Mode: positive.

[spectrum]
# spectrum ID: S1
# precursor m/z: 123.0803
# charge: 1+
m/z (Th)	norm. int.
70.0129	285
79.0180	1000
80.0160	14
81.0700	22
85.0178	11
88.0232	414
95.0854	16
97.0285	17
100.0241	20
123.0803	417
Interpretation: C8H11O+; most likely C8H10O as [M+H]+. No structure assigned. Confidence 0.96. tR 13.1 min.
Peak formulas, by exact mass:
123.0803 precursor
79.0180 C5H3O+

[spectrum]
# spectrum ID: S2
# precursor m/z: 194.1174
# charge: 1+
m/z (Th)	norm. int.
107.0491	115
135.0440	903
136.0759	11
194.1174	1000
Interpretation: Composition C11H16NO2+; not identified further. Confidence 0.99. tR 13.8 min.
Peak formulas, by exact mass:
194.1174 precursor
135.0440 C8H7O2+
107.0491 C7H7O+

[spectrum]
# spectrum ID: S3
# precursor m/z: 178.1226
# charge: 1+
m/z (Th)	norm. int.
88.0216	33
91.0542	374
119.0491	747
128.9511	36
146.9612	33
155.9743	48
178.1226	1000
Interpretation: Composition C11H16NO+; not identified further. Confidence 1.00. tR 13.5 min.
Peak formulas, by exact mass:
178.1226 precursor
119.0491 C8H7O+
91.0542 C7H7+

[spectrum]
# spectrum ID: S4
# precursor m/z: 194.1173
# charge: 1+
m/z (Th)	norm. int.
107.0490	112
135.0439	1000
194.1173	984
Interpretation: Composition C11H16NO2+; not identified further. Confidence 0.99. tR 12.8 min.
Peak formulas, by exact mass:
194.1173 precursor
135.0439 C8H7O2+
107.0490 C7H7O+

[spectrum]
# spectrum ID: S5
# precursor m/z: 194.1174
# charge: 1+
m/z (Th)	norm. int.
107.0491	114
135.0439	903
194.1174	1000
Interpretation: Composition C11H16NO2+; not identified further. Confidence 0.99. tR 11.8 min.
Peak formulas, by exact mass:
194.1174 precursor
135.0439 C8H7O2+
107.0491 C7H7O+

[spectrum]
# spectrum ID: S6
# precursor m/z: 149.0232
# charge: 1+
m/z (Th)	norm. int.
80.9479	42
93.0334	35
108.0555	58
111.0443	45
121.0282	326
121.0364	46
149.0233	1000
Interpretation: Composition C8H5O3+; not identified further. Confidence 1.00. tR 14.2 min.
Peak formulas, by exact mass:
149.0233 precursor
121.0282 C7H5O2+
93.0334 C6H5O+

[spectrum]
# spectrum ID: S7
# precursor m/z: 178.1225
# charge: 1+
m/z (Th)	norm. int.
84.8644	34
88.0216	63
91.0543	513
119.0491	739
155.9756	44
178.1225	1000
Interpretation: Composition C11H16NO+; not identified further. Confidence 1.00. tR 14.0 min.
Peak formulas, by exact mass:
178.1225 precursor
119.0491 C8H7O+
91.0543 C7H7+
Structure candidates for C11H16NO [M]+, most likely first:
trimethyl(phenacyl)azanium, C[N+](C)(C)CC(=O)c1ccccc1 0.15
(2-formylphenyl)methyl-trimethylazanium, C[N+](C)(C)Cc1ccccc1C=O 0.05
something else 0.80

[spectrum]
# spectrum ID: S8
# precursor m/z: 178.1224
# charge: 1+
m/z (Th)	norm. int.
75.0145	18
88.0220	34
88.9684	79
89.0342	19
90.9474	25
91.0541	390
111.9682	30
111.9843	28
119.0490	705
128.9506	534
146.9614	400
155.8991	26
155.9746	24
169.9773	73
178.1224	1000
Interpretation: Composition C11H16NO+; not identified further. Confidence 1.00. tR 17.6 min.
Peak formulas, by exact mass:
178.1224 precursor
119.0490 C8H7O+
91.0541 C7H7+

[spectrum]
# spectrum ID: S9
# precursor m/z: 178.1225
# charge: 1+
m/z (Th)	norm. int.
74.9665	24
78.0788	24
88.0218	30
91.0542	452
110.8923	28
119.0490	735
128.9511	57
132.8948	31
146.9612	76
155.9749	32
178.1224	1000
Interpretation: Composition C11H16NO+; not identified further. Confidence 1.00. tR 13.0 min.
Peak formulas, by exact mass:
178.1224 precursor
119.0490 C8H7O+
91.0542 C7H7+

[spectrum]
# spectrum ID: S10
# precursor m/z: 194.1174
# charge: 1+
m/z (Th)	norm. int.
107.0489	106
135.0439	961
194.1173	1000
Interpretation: Composition C11H16NO2+; not identified further. Confidence 0.99. tR 12.3 min.
Peak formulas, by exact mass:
194.1173 precursor
135.0439 C8H7O2+
107.0489 C7H7O+

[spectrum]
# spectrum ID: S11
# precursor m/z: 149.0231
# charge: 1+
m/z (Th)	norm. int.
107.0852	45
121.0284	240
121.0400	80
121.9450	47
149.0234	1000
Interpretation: Composition C8H5O3+; not identified further. Confidence 0.94. tR 12.5 min.
Peak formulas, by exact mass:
149.0234 precursor
121.0284 C7H5O2+

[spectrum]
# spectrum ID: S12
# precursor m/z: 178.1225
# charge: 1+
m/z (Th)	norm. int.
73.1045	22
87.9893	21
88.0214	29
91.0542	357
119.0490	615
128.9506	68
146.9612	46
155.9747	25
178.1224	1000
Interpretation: Composition C11H16NO+; not identified further. Confidence 1.00. tR 12.0 min.
Peak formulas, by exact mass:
178.1224 precursor
119.0490 C8H7O+
91.0542 C7H7+

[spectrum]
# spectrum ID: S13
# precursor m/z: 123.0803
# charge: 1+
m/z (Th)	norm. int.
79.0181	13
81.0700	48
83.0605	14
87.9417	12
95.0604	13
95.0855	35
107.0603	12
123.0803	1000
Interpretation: C8H11O+; most likely C8H10O as [M+H]+. No structure assigned. Class: Phenols. Confidence 0.94. tR 14.6 min.
Peak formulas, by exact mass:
123.0803 precursor
95.0855 C7H11+
81.0700 C6H9+
79.0181 C5H3O+
Structure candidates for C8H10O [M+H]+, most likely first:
3,4-Xylenol, Cc1ccc(O)cc1C 0.08
2,6-Xylenol, Cc1cccc(C)c1O 0.06
4-Ethylphenol, CCc1ccc(O)cc1 0.05
2,4-dimethylphenol, Cc1ccc(O)c(C)c1 0.04
2,3-dimethylphenol, Cc1cccc(O)c1C 0.04
something else 0.73

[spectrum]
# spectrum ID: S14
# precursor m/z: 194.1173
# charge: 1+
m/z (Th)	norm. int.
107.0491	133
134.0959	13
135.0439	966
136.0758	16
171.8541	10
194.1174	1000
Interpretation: Composition C11H16NO2+; not identified further. Confidence 0.99. tR 14.3 min.
Peak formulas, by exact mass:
194.1174 precursor
135.0439 C8H7O2+
107.0491 C7H7O+

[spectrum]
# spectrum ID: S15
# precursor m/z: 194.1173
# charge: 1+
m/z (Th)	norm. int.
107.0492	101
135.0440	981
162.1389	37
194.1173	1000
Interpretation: Composition C11H16NO2+; not identified further. Confidence 0.99. tR 14.8 min.
Peak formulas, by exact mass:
194.1173 precursor
135.0440 C8H7O2+
107.0492 C7H7O+

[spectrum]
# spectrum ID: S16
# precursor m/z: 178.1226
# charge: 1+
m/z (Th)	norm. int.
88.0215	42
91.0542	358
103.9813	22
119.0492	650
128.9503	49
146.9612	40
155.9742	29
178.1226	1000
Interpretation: Composition C11H16NO+; not identified further. Confidence 1.00. tR 12.5 min.
Peak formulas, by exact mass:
178.1226 precursor
119.0492 C8H7O+
91.0542 C7H7+

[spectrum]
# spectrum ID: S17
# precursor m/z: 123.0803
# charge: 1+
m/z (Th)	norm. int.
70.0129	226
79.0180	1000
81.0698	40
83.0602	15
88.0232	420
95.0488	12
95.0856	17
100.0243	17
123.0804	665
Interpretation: C8H11O+; most likely C8H10O as [M+H]+. No structure assigned. Confidence 0.97. tR 13.6 min.
Peak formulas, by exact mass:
123.0804 precursor
79.0180 C5H3O+

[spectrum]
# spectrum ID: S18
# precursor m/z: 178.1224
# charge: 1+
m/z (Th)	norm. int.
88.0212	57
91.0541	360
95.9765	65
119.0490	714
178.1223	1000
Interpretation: Composition C11H16NO+; not identified further. Confidence 1.00. tR 14.5 min.
Peak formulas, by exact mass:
178.1223 precursor
119.0490 C8H7O+
91.0541 C7H7+
Structure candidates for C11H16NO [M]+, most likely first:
trimethyl(phenacyl)azanium, C[N+](C)(C)CC(=O)c1ccccc1 0.15
(2-formylphenyl)methyl-trimethylazanium, C[N+](C)(C)Cc1ccccc1C=O 0.05
something else 0.80

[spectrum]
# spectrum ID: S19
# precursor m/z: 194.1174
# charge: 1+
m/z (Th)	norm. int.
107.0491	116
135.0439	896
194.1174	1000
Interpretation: Composition C11H16NO2+; not identified further. Confidence 0.99. tR 13.3 min.
Peak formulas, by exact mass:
194.1174 precursor
135.0439 C8H7O2+
107.0491 C7H7O+

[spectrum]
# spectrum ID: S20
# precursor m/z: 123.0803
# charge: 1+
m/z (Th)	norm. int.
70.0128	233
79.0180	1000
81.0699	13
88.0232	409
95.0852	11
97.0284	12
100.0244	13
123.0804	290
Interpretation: C8H11O+; most likely C8H10O as [M+H]+. No structure assigned. Confidence 0.96. tR 12.6 min.
Peak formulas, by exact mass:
123.0804 precursor
79.0180 C5H3O+

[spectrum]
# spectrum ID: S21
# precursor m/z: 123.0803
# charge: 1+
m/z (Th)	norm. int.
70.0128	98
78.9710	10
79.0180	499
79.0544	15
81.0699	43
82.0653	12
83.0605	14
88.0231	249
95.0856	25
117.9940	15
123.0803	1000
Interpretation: C8H11O+; most likely C8H10O as [M+H]+. No structure assigned. Confidence 0.96. tR 14.1 min.
Peak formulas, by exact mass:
123.0803 precursor
95.0856 C7H11+
81.0699 C6H9+
79.0180 C5H3O+

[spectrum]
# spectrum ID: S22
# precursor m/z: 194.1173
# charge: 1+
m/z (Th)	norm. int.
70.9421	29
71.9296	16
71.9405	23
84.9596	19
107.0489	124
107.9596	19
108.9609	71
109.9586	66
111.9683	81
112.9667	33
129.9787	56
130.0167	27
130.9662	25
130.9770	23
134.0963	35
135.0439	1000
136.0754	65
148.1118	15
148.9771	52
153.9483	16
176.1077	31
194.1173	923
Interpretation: Composition C11H16NO2+; not identified further. Confidence 0.98. tR 16.9 min.
Peak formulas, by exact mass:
194.1173 precursor
136.0754 C8H10NO+
135.0439 C8H7O2+
107.0489 C7H7O+
Structure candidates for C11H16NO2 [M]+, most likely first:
(4-carboxyphenyl)methyl-trimethylazanium, C[N+](C)(C)Cc1ccc(C(=O)O)cc1 0.21
something else 0.79

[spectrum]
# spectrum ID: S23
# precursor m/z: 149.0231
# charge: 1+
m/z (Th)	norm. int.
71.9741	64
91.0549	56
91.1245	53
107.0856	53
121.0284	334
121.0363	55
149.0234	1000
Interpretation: Composition C8H5O3+; not identified further. Confidence 0.90. tR 13.0 min.
Peak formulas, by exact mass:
149.0234 precursor
121.0284 C7H5O2+

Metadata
MS platform: Q Exactive
Sample: run type: standard; material: leucinostatin A and B authentic standard; method: Q Exactive, Scherzo column
Data set: Fungal symbiont annotation validation
Repository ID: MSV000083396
